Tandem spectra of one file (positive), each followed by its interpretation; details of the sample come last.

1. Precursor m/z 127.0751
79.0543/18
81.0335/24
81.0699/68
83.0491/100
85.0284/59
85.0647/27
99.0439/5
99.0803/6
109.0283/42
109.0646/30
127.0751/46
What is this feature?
Ion formula C7H11O2+; adduct and structure open. Observed at 0.6 min.
Fragment ions: 79.0543 = C6H7+ (loss of CH4O2); 81.0335 = C5H5O+ (loss of C2H6O); 81.0699 = C6H9+ (loss of CH2O2); 83.0491 = C5H7O+ (loss of C2H4O); 85.0284 = C4H5O2+ (loss of C3H6); 85.0647 = C5H9O+ (loss of C2H2O); 99.0439 = C5H7O2+ (loss of C2H4); 99.0803 = C6H11O+ (loss of CO); 109.0646 = C7H9O+ (loss of H2O); 127.0751 = precursor

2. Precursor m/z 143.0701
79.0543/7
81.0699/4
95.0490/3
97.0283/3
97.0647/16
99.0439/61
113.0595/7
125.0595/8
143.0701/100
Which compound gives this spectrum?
Ion formula C7H11O3+; adduct and structure open. Observed at 0.6 min.
Fragment ions: 79.0543 = C6H7+ (loss of CH2O2 + H2O); 81.0699 = C6H9+ (loss of CH2O3); 95.0490 = C6H7O+ (loss of CH4O2); 97.0283 = C5H5O2+ (loss of C2H6O); 97.0647 = C6H9O+ (loss of CH2O2); 99.0439 = C5H7O2+ (loss of C2H4O); 113.0595 = C6H9O2+ (loss of CH2O); 125.0595 = C7H9O2+ (loss of H2O); 143.0701 = precursor

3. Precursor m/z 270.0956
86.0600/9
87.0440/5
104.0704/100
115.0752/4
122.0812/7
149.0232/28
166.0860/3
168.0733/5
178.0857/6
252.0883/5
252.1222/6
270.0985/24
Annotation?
Ion C12H16NO6+, likely [M+H]+ of C12H15NO6; structure open. Likely class: Benzene and substituted derivatives. Observed at 0.6 min.
Fragment ions: 86.0600 = C4H8NO+; 87.0440 = C4H7O2+; 104.0704 = C4H10NO2+; 115.0752 = C6H11O2+; 122.0812 = C4H12NO3+; 149.0232 = C8H5O3+; 178.0857 = C10H12NO2+ (loss of C2H4O4); 270.0985 = precursor

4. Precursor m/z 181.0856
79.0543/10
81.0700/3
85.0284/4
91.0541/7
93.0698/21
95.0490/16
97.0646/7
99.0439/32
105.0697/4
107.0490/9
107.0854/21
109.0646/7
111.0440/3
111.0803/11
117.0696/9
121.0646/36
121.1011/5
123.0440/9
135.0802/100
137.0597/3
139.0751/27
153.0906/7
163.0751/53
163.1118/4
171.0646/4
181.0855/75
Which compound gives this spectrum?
Level 3: related to the [M+H-H2O]+ ion of 3,4-dihydroxyphenylglycol, OCC(O)c1ccc(O)c(O)c1, with +C2H4 (+28.0313 Da). That gives C10H13O3+. The link is tentative. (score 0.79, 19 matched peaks). Observed at 0.6 min.
Fragment ions: 79.0543 = C6H7+; 81.0700 = C6H9+; 93.0698 = C7H9+ (loss of C3H4O3); 95.0490 = C6H7O+ (loss of C4H6O2); 97.0646 = C6H9O+ (loss of C4H4O2); 107.0490 = C7H7O+ (loss of C3H6O2); 107.0854 = C8H11+ (loss of C2H2O3); 111.0440 = C6H7O2+ (loss of C4H6O); 111.0803 = C7H11O+ (loss of C3H2O2); 121.0646 = C8H9O+ (loss of C2H4O2); 123.0440 = C7H7O2+ (loss of C3H6O); 137.0597 = C8H9O2+ (loss of C2H4O); 139.0751 = C8H11O2+ (loss of C2H2O); 153.0906 = C9H13O2+ (loss of CO); 163.0751 = C10H11O2+ (loss of H2O); 181.0855 = precursor

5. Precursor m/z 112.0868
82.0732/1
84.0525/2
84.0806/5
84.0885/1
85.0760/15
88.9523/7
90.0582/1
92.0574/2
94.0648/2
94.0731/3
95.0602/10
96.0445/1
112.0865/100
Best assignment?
Ion C5H10N3+, likely [M+H]+ of C5H9N3; structure open. Observed at 0.7 min.
Fragment ions: 85.0760 = C4H9N2+ (loss of HCN); 95.0602 = C5H7N2+ (loss of NH3); 112.0865 = precursor
Ranked candidates for C5H9N3 [M+H]+: Histamine, NCCc1c[nH]cn1 24%; not listed 76%

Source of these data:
Species named by the depositors: Homo sapiens
Acquired on: Q Exactive
Preparation in this study: Surfaces swabbed about 1 min with ethanol-moistened swabs; metabolites extracted with ethanol; analysed by LC-MS on a Q Exactive.
Run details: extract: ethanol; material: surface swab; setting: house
Data set: Homechem LCMS data
Repository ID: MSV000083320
